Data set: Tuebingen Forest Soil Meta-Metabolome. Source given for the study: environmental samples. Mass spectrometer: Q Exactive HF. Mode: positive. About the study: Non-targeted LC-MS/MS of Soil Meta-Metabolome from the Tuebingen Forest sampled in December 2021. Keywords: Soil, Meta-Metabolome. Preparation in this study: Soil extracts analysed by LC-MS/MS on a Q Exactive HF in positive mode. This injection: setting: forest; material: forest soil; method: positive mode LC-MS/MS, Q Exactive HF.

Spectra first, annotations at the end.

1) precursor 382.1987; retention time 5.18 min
57.0705, 31 (C4H9+); 60.0451, 51 (C2H6NO+); 74.0970, 294 (C4H12N+); 81.0705, 36 (C6H9+); 95.0859, 36 (C7H11+); 107.0858, 80 (C8H11+); 121.1012, 36; 133.1013, 54; 144.0806, 81 (C10H10N+); 264.1741, 89 (C19H22N+ loss of C2H7NaO4); 267.2104, 37 (C20H27+ loss of CH2NNaO4); 268.1693, 31 (C18H22NO+ loss of C3H7NaO3); 324.1956, 39 (C21H26NO2+ loss of H3NaO2); 382.1982, 999 (C21H29NNaO4+ (precursor))
2) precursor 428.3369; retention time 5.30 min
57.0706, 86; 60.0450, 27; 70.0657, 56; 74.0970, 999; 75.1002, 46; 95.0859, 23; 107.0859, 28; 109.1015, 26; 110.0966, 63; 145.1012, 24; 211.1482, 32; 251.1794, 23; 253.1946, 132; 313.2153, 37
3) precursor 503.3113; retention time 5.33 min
58.0658, 243 (C3H8N+); 60.0450, 143 (C2H6NO+); 70.0657, 148 (C4H8N+); 74.0970, 210 (C4H12N+); 95.0859, 121 (C7H11+); 157.1012, 185; 171.1168, 999; 172.1202, 130; 185.1322, 136; 227.1792, 566 (C17H23+); 267.2100, 170; 315.1956, 115 (C20H27O3+ loss of C8H16N2O3); 389.3173, 168 (C24H41N2O2+ loss of C4H2O4); 391.3316, 274
4) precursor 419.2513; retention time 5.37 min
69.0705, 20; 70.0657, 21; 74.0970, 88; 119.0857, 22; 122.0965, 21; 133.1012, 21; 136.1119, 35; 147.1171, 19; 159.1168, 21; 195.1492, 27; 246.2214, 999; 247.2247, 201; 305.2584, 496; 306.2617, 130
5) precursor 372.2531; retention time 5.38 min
60.0451, 109 (C2H6NO+); 100.1124, 116 (C6H14N+); 109.1015, 104 (C8H13+); 159.1169, 158; 173.1324, 103; 197.1325, 120 (C15H17+ loss of C8H17NO3); 199.1481, 112 (C15H19+ loss of C8H15NO3); 211.1481, 225 (C16H19+ loss of C7H15NO3); 251.1793, 227 (C19H23+ loss of C4H11NO3); 253.1949, 999 (C19H25+ loss of C4H9NO3); 254.1983, 236; 269.1899, 227 (C19H25O+ loss of C4H9NO2); 314.2836, 137; 315.1952, 247 (C20H27O3+ loss of C3H7N)
6) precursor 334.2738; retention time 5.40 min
60.0451, 160; 74.0970, 123; 81.0704, 140 (C6H9+); 93.0703, 132 (C7H9+); 95.0859, 185 (C7H11+); 107.0858, 201 (C8H11+); 109.1015, 159 (C8H13+); 121.1014, 160; 133.1012, 125; 147.1167, 122; 159.1169, 126; 161.1325, 123; 257.2258, 132 (C19H29+ loss of C2H7NO2); 334.2738, 999 (C21H36NO2+ (precursor))
7) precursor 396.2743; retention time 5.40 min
57.0705, 97 (C4H9+); 60.0450, 328; 74.0970, 999; 81.0704, 102 (C6H9+); 93.0703, 80 (C7H9+); 95.0860, 105 (C7H11+); 102.0552, 112; 107.0858, 99 (C8H11+); 109.1015, 98 (C8H13+); 121.1013, 133; 135.1167, 74; 136.0616, 94; 177.1638, 72 (C13H21+); 380.2208, 106
8) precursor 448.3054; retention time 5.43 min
57.0705, 93 (C4H9+); 58.0658, 951; 60.0450, 91; 74.0970, 999; 121.1013, 96; 123.1170, 172; 136.0617, 326; 197.1321, 168 (C15H17+); 253.1948, 792 (C19H25+ loss of C7H17NO5); 254.1980, 169; 271.2054, 248 (C19H27O+ loss of C7H15NO4); 299.1999, 95 (C20H27O2+ loss of C6H15NO3); 317.2107, 90 (C20H29O3+ loss of C6H13NO2); 388.2860, 89 (C24H38NO3+ loss of C2H4O2)
9) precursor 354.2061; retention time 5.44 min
100.1125, 51 (C6H14N+); 210.1273, 56 (C15H16N+ loss of C7H12O3); 251.1804, 56 (C19H23+ loss of C3H5NO3); 266.1900, 152 (C19H24N+ loss of C3H4O3); 268.2058, 52 (C19H26N+ loss of C3H2O3); 297.1847, 68 (C20H25O2+ loss of C2H3NO); 308.2006, 86 (C21H26NO+ loss of CH2O2); 312.1953, 362 (C20H26NO2+ loss of C2H2O); 313.1987, 85; 314.2110, 734; 315.2168, 136; 336.1954, 229 (C22H26NO2+ loss of H2O); 337.1992, 57; 354.2059, 999 (C22H28NO3+ (precursor))
10) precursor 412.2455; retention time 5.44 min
60.0451, 46 (C2H6NO+); 74.0970, 241 (C4H12N+); 81.0705, 38 (C6H9+); 107.0856, 43 (C8H11+); 109.1012, 37 (C8H13+); 110.0966, 49 (C7H12N+); 140.1431, 41 (C9H18N+); 154.1226, 73 (C9H16NO+); 172.1331, 62 (C9H18NO2+); 251.1793, 62 (C19H23+ loss of C4H12NNaO4); 294.2423, 137 (C18H32NO2+ loss of C5H3NaO2); 296.2577, 66; 395.2896, 40; 412.2476, 999 (C23H35NNaO4+ (precursor))
11) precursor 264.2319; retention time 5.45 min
60.0450, 91 (C2H6NO+); 69.0705, 27 (C5H9+ loss of C12H21NO); 81.0704, 62 (C6H9+ loss of C11H21NO); 93.0702, 28 (C7H9+ loss of C10H21NO); 95.0859, 88 (C7H11+ loss of C10H19NO); 107.0857, 38 (C8H11+ loss of C9H19NO); 109.1014, 114 (C8H13+ loss of C9H17NO); 121.1013, 47; 123.1169, 68; 135.1167, 71; 149.1323, 117; 163.1480, 30 (C12H19+ loss of C5H11NO); 205.1951, 55 (C15H25+ loss of C2H5NO); 264.2317, 999 (C17H30NO+ (precursor))
12) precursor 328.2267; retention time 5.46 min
58.0658, 205 (C3H8N+); 81.0704, 243 (C6H9+); 107.0858, 404 (C8H11+); 109.1014, 187 (C8H13+); 119.0857, 232 (C9H11+); 133.1011, 209; 147.0803, 999 (C10H11O+ loss of C11H19NO); 161.0959, 452 (C11H13O+ loss of C10H17NO); 251.1790, 215 (C19H23+ loss of C2H7NO2); 253.1946, 196 (C19H25+ loss of C2H5NO2); 269.1895, 759 (C19H25O+ loss of C2H5NO); 270.1930, 184; 271.2052, 447 (C19H27O+ loss of C2H3NO); 328.2263, 826 (C21H30NO2+ (precursor))

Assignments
1 (382.1987): Composition C21H29NNaO4+; not identified further. This ion alone may not settle the call.
2 (428.3369): Unknown.
3 (503.3113): Composition C28H43N2O6+; not identified further. This ion alone may not settle the call. (p = 0.97)
4 (419.2513): No confident match or formula.
5 (372.2531): Composition C23H34NO3+; not identified further. This ion alone may not settle the call. (p = 0.91)
6 (334.2738): Composition C21H36NO2+; not identified further. (p = 0.98)
7 (396.2743): Composition C22H38NO5+; not identified further. (p = 0.99)
8 (448.3054): Composition C26H42NO5+; not identified further. Likely class: Prenol lipids. (p = 0.98)
9 (354.2061): Composition C22H28NO3+; not identified further. (p = 1.00)
10 (412.2455): Composition C23H35NNaO4+; not identified further. This ion alone may not settle the call. (p = 0.98)
11 (264.2319): Composition C17H30NO+; not identified further.
12 (328.2267): Composition C21H30NO2+; not identified further. This ion alone may not settle the call. (p = 0.96)
